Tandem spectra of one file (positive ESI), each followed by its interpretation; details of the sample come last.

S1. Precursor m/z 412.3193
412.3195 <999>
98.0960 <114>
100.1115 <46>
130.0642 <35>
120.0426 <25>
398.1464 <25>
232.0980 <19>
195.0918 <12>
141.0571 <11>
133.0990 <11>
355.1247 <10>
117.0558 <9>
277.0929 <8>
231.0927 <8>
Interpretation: Composition C27H42NO2+; not identified further. (p = 1.00). Elutes at 6.8 min.
Peak formulas, by exact mass: 98.0960 = C6H12N+ | 100.1115 = C6H14N+ | 130.0642 = C9H8N+ | 412.3195 = C27H42NO2+ (precursor)

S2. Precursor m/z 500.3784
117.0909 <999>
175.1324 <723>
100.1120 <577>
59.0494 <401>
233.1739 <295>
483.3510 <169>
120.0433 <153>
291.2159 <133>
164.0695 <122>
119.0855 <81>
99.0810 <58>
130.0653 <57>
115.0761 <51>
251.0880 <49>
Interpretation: Composition C24H54NO9+; not identified further. Class: Organooxygen compounds. (p = 0.99). Elutes at 7.9 min.
Peak formulas, by exact mass: 59.0494 = C3H7O+ | 99.0810 = C6H11O+ | 117.0909 = C6H13O2+ | 119.0855 = C9H11+ | 164.0695 = C9H10NO2+ | 175.1324 = C9H19O3+ | 233.1739 = C12H25O4+ | 483.3510 = C24H51O9+ (loss of NH3)

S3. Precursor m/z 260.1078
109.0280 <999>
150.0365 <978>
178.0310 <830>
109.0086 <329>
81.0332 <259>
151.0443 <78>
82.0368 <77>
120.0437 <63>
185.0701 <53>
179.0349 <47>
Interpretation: Unknown. Elutes at 7.3 min.

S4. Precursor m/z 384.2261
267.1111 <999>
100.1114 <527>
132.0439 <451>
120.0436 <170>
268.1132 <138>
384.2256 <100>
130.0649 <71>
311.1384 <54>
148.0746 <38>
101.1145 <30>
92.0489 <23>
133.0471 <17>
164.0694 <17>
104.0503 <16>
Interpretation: Likely formula C22H29N3O3 ([M+H]+, ion C22H30N3O3+). (p = 0.99). Elutes at 6.7 min.
Peak formulas, by exact mass: 100.1114 = C6H14N+ | 130.0649 = C9H8N+ | 132.0439 = C8H6NO+ | 267.1111 = C16H15N2O2+ (loss of C6H15NO) | 311.1384 = C18H19N2O3+ (loss of C4H11N) | 384.2256 = C22H30N3O3+ (precursor)

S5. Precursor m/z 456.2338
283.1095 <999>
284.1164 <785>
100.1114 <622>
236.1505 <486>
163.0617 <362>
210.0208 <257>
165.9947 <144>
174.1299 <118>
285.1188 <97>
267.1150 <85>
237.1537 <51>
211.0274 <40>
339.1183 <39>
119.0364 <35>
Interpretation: No annotation. Elutes at 7.9 min.

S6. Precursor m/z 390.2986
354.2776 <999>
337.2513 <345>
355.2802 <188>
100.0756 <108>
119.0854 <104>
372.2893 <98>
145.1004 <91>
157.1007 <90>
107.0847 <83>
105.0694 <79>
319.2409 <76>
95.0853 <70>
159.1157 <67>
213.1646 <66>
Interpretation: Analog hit: glycocholic acid | CC(CCC(O)=NCC(=O)O)C1CCC2C3C(O)CC4CC(O)CCC4(C)C3CC(O)C12C | [M+H-H2O]+ | delta -58.0055 | -C2H2O2. Ion formula C24H40NO3+. The formula is firmer than the structure. Elutes at 7.8 min.
Peak formulas, by exact mass: 95.0853 = C7H11+ | 100.0756 = C5H10NO+ | 105.0694 = C8H9+ | 107.0847 = C8H11+ | 119.0854 = C9H11+ | 145.1004 = C11H13+ | 157.1007 = C12H13+ | 159.1157 = C12H15+ | 319.2409 = C24H31+ (loss of H9NO3) | 337.2513 = C24H33O+ (loss of 2 H2O + NH3) | 354.2776 = C24H36NO+ (loss of 2 H2O) | 372.2893 = C24H38NO2+ (loss of H2O)

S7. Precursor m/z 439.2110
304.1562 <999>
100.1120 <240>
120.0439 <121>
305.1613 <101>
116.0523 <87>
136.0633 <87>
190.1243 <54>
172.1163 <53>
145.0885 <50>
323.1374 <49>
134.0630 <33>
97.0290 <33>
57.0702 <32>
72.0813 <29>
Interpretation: No annotation. Elutes at 7.5 min.

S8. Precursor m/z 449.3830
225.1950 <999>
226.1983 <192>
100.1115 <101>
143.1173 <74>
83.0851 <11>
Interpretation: Composition C26H49N4O2+; not identified further. Class: Organic carbonic acids and derivatives. (p = 1.00). Elutes at 8.0 min.
Peak formulas, by exact mass: 100.1115 = C6H14N+ | 143.1173 = C7H15N2O+ | 225.1950 = C13H25N2O+

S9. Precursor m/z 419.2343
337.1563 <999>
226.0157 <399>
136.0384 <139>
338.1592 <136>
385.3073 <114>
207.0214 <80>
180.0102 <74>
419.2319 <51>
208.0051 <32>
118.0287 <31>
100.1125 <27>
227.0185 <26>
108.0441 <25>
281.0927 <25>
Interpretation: Not annotated. Elutes at 8.1 min.

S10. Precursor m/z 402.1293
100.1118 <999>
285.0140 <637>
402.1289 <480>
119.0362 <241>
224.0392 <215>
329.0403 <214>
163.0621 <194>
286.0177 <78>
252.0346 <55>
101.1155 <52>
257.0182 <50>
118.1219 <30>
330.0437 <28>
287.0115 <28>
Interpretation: Unassigned. Elutes at 7.3 min.

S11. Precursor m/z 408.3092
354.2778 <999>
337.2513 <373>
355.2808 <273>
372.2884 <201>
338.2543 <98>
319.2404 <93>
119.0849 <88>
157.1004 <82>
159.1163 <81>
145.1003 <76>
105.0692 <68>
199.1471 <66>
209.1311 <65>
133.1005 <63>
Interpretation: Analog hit: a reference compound | CC(CCC(=O)OCCN)C1CCC2C3C(O)CC4CC(O)CCC4(C)C3CC(O)C12C | [M+H]+ | delta -44.0262 | -C2H4O. Formula C24H41NO4, [M+H]+. Treat the relationship as a lead only. Elutes at 7.8 min.
Peak formulas, by exact mass: 105.0692 = C8H9+ | 119.0849 = C9H11+ | 133.1005 = C10H13+ | 157.1004 = C12H13+ | 159.1163 = C12H15+ | 199.1471 = C15H19+ | 209.1311 = C16H17+ (loss of C8H25NO4) | 319.2404 = C24H31+ (loss of H11NO4) | 337.2513 = C24H33O+ (loss of H9NO3) | 354.2778 = C24H36NO+ (loss of 3 H2O) | 372.2884 = C24H38NO2+ (loss of 2 H2O)

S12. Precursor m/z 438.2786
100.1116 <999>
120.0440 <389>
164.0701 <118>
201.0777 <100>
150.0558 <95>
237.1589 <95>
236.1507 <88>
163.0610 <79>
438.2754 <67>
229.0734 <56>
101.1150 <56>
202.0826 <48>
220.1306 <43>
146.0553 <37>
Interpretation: Unknown. Elutes at 7.7 min.

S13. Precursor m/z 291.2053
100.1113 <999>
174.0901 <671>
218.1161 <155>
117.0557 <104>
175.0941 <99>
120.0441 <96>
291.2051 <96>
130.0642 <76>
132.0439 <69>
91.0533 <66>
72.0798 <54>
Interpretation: Likely formula C17H26N2O2 ([M+H]+, ion C17H27N2O2+). Class: Benzene and substituted derivatives. (p = 0.97). Elutes at 8.1 min.
Peak formulas, by exact mass: 72.0798 = C4H10N+ | 91.0533 = C7H7+ | 100.1113 = C6H14N+ (loss of C11H13NO2) | 130.0642 = C9H8N+ (loss of C8H19NO2) | 132.0439 = C8H6NO+ (loss of C9H21NO) | 174.0901 = C11H12NO+ (loss of C6H15NO) | 218.1161 = C13H16NO2+ (loss of C4H11N) | 291.2051 = C17H27N2O2+ (precursor)

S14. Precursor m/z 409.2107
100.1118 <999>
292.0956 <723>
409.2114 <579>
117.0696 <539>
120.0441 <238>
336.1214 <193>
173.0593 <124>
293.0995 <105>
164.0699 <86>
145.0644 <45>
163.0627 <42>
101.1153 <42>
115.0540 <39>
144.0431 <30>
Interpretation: Likely formula C24H28N2O4 ([M+H]+, ion C24H29N2O4+). (p = 0.99). Elutes at 7.0 min.
Peak formulas, by exact mass: 100.1118 = C6H14N+ | 117.0696 = C9H9+ | 145.0644 = C10H9O+ | 164.0699 = C9H10NO2+ | 173.0593 = C11H9O2+ | 292.0956 = C18H14NO3+ (loss of C6H15NO) | 336.1214 = C20H18NO4+ (loss of C4H11N) | 409.2114 = C24H29N2O4+ (precursor)

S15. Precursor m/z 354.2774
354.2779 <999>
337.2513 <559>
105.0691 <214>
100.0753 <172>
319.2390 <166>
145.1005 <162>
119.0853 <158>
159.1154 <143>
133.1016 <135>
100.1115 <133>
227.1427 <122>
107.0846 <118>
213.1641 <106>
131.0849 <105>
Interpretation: Composition C24H36NO+; not identified further. Class: Steroids and steroid derivatives. May be an in-source fragment. (p = 0.97) Possibly an in-source product of S11. Elutes at 7.8 min.
Peak formulas, by exact mass: 100.0753 = C5H10NO+ | 100.1115 = C6H14N+ | 105.0691 = C8H9+ | 107.0846 = C8H11+ | 119.0853 = C9H11+ | 131.0849 = C10H11+ | 133.1016 = C10H13+ | 145.1005 = C11H13+ | 159.1154 = C12H15+ (loss of C12H21NO) | 213.1641 = C16H21+ (loss of C8H15NO) | 227.1427 = C16H19O+ (loss of C8H17N) | 319.2390 = C24H31+ (loss of H2O + NH3) | 337.2513 = C24H33O+ (loss of NH3) | 354.2779 = C24H36NO+ (precursor)

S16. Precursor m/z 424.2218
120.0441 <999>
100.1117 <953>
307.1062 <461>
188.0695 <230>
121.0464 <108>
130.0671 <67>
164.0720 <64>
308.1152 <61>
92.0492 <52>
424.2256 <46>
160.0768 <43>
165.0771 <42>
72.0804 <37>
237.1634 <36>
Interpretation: Likely formula C24H29N3O4 ([M+H]+, ion C24H30N3O4+). Class: Benzene and substituted derivatives. (p = 0.99). Elutes at 7.1 min.
Peak formulas, by exact mass: 92.0492 = C6H6N+ | 100.1117 = C6H14N+ | 188.0695 = C11H10NO2+ | 307.1062 = C18H15N2O3+ (loss of C6H15NO) | 308.1152 = C21H14N3+ (loss of C3H16O4) | 424.2256 = C24H30N3O4+ (precursor)

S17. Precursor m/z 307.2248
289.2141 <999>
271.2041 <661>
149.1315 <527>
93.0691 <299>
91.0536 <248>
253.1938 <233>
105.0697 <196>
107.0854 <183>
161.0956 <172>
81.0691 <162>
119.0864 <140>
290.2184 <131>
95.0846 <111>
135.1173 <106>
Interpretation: Composition C19H31O3+; not identified further. (p = 1.00). Elutes at 8.0 min.
Structure candidates for C19H30O3 [M+H]+, most likely first: Oxandrolone, CC12COC(=O)CC1CCC1C2CCC2(C)C1CCC2(C)O 0.18 | 3,17-Dihydroxyandrostan-11-one #, CC12CC(=O)C3C(CCC4CC(O)CCC43C)C1CCC2O 0.16 | 3,5,25-Trihydroxyergostan-6-one, CC12CCCC1C1CC(=O)C3(O)CC(O)CCC3(C)C1CC2 0.07 | CC12CCC(O)CC1CCC1C2CCC2(C)C(O)C(=O)CC12 0.06 | something else 0.53
Peak formulas, by exact mass: 81.0691 = C6H9+ | 91.0536 = C7H7+ | 93.0691 = C7H9+ | 95.0846 = C7H11+ | 105.0697 = C8H9+ | 107.0854 = C8H11+ | 135.1173 = C10H15+ (loss of C9H16O3) | 149.1315 = C11H17+ (loss of C8H14O3) | 161.0956 = C11H13O+ (loss of C8H18O2) | 253.1938 = C19H25+ (loss of 3 H2O) | 271.2041 = C19H27O+ (loss of 2 H2O) | 289.2141 = C19H29O2+ (loss of H2O)

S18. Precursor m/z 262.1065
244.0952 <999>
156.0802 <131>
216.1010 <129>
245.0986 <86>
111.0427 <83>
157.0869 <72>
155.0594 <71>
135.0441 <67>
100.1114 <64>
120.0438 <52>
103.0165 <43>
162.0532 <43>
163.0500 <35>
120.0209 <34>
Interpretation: Likely formula C14H15NO4 ([M+H]+, ion C14H16NO4+). (p = 0.93). Elutes at 7.4 min.
Structure candidates for C14H15NO4 [M+H]+, most likely first: COC(=O)c1ccc(N2C=CC(CO)=CC2O)cc1 0.07 | methyl 4-[[5-(hydroxymethyl)furan-2-yl]methylamino]benzoate, COC(=O)c1ccc(NCc2ccc(CO)o2)cc1 0.04 | something else 0.89
Peak formulas, by exact mass: 111.0427 = C6H7O2+ (loss of C8H9NO2) | 135.0441 = C8H7O2+ (loss of C6H9NO2) | 156.0802 = C11H10N+ (loss of C3H6O4) | 162.0532 = C9H8NO2+ (loss of C5H8O2) | 216.1010 = C13H14NO2+ (loss of CH2O2) | 244.0952 = C14H14NO3+ (loss of H2O)

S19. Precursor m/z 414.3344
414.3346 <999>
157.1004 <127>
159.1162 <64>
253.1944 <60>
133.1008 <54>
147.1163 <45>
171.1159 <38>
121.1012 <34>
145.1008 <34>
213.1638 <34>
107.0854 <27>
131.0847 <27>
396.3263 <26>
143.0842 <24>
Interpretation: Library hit: Solasodine; C27H43NO2; [M+H]+; CC12CCC(O)CC1=CCC1C2CCC2(C)C1CC1OC3(CCC(C)CN3)C(C)C12. Regioisomers cannot be ruled out by MS2. Compound class: Lipids and lipid-like molecules > Steroids and steroid derivatives. Elutes at 7.7 min.
Peak formulas, by exact mass: 107.0854 = C8H11+ | 121.1012 = C9H13+ | 131.0847 = C10H11+ | 133.1008 = C10H13+ | 143.0842 = C11H11+ | 145.1008 = C11H13+ | 147.1163 = C11H15+ | 157.1004 = C12H13+ | 159.1162 = C12H15+ | 171.1159 = C13H15+ | 213.1638 = C16H21+ | 253.1944 = C19H25+ (loss of C8H19NO2) | 396.3263 = C27H42NO+ (loss of H2O) | 414.3346 = C27H44NO2+ (precursor)

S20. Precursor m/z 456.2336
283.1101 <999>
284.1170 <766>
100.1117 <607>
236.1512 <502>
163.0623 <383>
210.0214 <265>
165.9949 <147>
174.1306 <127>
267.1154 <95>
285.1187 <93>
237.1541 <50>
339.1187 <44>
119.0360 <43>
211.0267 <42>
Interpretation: Unknown. Elutes at 7.9 min.

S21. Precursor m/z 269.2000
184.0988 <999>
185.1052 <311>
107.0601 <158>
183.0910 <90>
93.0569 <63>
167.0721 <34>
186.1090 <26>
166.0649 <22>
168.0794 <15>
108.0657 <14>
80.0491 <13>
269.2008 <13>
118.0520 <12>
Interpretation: Putatively 6PPD (C18H24N2, [M+H]+): CC(C)CC(C)Nc1ccc(Nc2ccccc2)cc1. Elutes at 7.8 min.
Peak formulas, by exact mass: 107.0601 = C6H7N2+ (loss of C12H18) | 168.0794 = C12H10N+ (loss of C6H15N) | 183.0910 = C12H11N2+ (loss of C6H14) | 269.2008 = C18H25N2+ (precursor)

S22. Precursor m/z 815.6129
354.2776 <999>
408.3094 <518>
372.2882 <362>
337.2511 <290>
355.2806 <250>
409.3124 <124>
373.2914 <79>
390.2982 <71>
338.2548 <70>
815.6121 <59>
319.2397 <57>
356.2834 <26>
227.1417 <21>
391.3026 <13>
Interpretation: Composition C48H83N2O8+; not identified further. (p = 0.92). Elutes at 7.8 min.
Peak formulas, by exact mass: 319.2397 = C24H31+ | 337.2511 = C24H33O+ | 354.2776 = C24H36NO+ | 372.2882 = C24H38NO2+ | 390.2982 = C24H40NO3+ | 408.3094 = C24H42NO4+ | 815.6121 = C48H83N2O8+ (precursor)

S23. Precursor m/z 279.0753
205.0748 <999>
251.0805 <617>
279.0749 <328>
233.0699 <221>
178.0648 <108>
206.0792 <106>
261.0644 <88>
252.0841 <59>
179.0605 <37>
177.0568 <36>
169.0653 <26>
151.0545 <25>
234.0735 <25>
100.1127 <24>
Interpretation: Likely formula C16H10N2O3 ([M+H]+, ion C16H11N2O3+). (p = 0.97). Elutes at 7.4 min.
Structure candidates for C16H10N2O3 [M+H]+, most likely first: 1-(furan-3-yl)-9H-pyrido[3,4-b]indole-3-carboxylic acid, O=C(O)c1cc2c([nH]c3ccccc32)c(-c2ccoc2)n1 0.16 | Dehydroxymethylflazine, O=C(O)c1cc2c([nH]c3ccccc32)c(-c2ccco2)n1 0.15 | something else 0.69
Peak formulas, by exact mass: 178.0648 = C13H8N+ (loss of C3H3NO3) | 205.0748 = C14H9N2+ (loss of C2H2O3) | 233.0699 = C15H9N2O+ (loss of CH2O2) | 251.0805 = C15H11N2O2+ (loss of CO) | 261.0644 = C16H9N2O2+ (loss of H2O) | 279.0749 = C16H11N2O3+ (precursor)

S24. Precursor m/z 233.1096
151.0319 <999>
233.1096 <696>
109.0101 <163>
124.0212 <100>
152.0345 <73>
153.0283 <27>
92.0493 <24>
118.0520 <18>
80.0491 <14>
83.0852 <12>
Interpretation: N-Cyclohexyl-1,3-benzothiazol-2-amine, C13H16N2S, [M+H]+, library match (level 2). SMILES c1ccc2sc(NC3CCCCC3)nc2c1. Elutes at 7.1 min.
Peak formulas, by exact mass: 83.0852 = C6H11+ (loss of C7H6N2S) | 92.0493 = C6H6N+ (loss of C7H11NS) | 109.0101 = C6H5S+ (loss of C7H12N2) | 124.0212 = C6H6NS+ (loss of C7H11N) | 151.0319 = C7H7N2S+ (loss of C6H10) | 233.1096 = C13H17N2S+ (precursor)

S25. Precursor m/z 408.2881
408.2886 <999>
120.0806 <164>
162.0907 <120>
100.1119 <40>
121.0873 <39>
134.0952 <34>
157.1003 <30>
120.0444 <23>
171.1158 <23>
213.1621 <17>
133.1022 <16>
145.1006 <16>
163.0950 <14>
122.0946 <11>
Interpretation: Tentative composition C27H38NO2+. (p = 0.58). Elutes at 6.7 min.
Structure candidates for C27H37NO2 [M+H]+, most likely first: Cc1ccc(C(C)C2C(=O)CC3C4CC=C5CC(O)CCC5(C)C4CCC32C)nc1 (in silico) 0.11 | something else 0.89
Peak formulas, by exact mass: 100.1119 = C6H14N+ | 120.0806 = C8H10N+ | 122.0946 = C8H12N+ | 134.0952 = C9H12N+ | 145.1006 = C11H13+ | 157.1003 = C12H13+ | 162.0907 = C10H12NO+ | 171.1158 = C13H15+ | 213.1621 = C16H21+ (loss of C11H17NO2) | 408.2886 = C27H38NO2+ (precursor)

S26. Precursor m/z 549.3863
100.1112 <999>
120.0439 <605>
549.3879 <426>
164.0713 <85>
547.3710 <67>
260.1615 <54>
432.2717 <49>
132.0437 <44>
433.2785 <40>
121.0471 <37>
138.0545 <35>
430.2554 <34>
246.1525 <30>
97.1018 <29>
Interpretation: No confident match or formula. Elutes at 7.8 min.

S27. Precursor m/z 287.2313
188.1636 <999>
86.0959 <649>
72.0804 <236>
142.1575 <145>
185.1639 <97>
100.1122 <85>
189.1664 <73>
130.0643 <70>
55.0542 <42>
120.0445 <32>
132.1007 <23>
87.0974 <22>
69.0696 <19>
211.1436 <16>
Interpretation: Likely formula C15H30N2O3 ([M+H]+, ion C15H31N2O3+). Class: Carboxylic acids and derivatives. (p = 0.97). Elutes at 7.1 min.
Peak formulas, by exact mass: 55.0542 = C4H7+ | 72.0804 = C4H10N+ | 86.0959 = C5H12N+ | 100.1122 = C6H14N+ (loss of C9H17NO3) | 130.0643 = C9H8N+ (loss of C6H23NO3) | 142.1575 = C9H20N+ (loss of C6H11NO3) | 185.1639 = C10H21N2O+ (loss of C5H10O2) | 188.1636 = C10H22NO2+ (loss of C5H9NO)

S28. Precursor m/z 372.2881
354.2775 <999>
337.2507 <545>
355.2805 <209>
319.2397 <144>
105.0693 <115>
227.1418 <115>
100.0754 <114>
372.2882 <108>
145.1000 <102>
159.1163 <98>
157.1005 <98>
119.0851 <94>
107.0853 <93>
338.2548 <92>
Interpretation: Composition C24H38NO2+; not identified further. Class: Steroids and steroid derivatives. (p = 1.00) Possibly an in-source product of S22. Elutes at 7.8 min.
Peak formulas, by exact mass: 100.0754 = C5H10NO+ | 105.0693 = C8H9+ | 107.0853 = C8H11+ | 119.0851 = C9H11+ | 145.1000 = C11H13+ | 157.1005 = C12H13+ | 159.1163 = C12H15+ | 227.1418 = C16H19O+ (loss of C8H19NO) | 319.2397 = C24H31+ (loss of 2 H2O + NH3) | 337.2507 = C24H33O+ (loss of H2O + NH3) | 354.2775 = C24H36NO+ (loss of H2O) | 372.2882 = C24H38NO2+ (precursor)

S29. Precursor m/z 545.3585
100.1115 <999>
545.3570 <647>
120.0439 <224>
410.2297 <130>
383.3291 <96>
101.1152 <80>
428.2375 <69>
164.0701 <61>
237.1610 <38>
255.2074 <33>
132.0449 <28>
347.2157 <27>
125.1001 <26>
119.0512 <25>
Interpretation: Not annotated. Elutes at 7.6 min.

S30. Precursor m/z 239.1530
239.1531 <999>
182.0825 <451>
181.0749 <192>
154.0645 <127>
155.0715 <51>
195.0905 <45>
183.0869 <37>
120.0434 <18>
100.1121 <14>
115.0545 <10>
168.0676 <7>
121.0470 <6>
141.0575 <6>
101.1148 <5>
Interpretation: Composition C16H19N2+; not identified further. (p = 1.00). Elutes at 6.8 min.
Peak formulas, by exact mass: 154.0645 = C11H8N+ (loss of C5H11N) | 181.0749 = C12H9N2+ (loss of C4H10) | 195.0905 = C13H11N2+ (loss of C3H8) | 239.1531 = C16H19N2+ (precursor)

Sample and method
MS platform: ESI-qQTOF Impact II
Sample: run type: medium control; medium: A1 medium
Study: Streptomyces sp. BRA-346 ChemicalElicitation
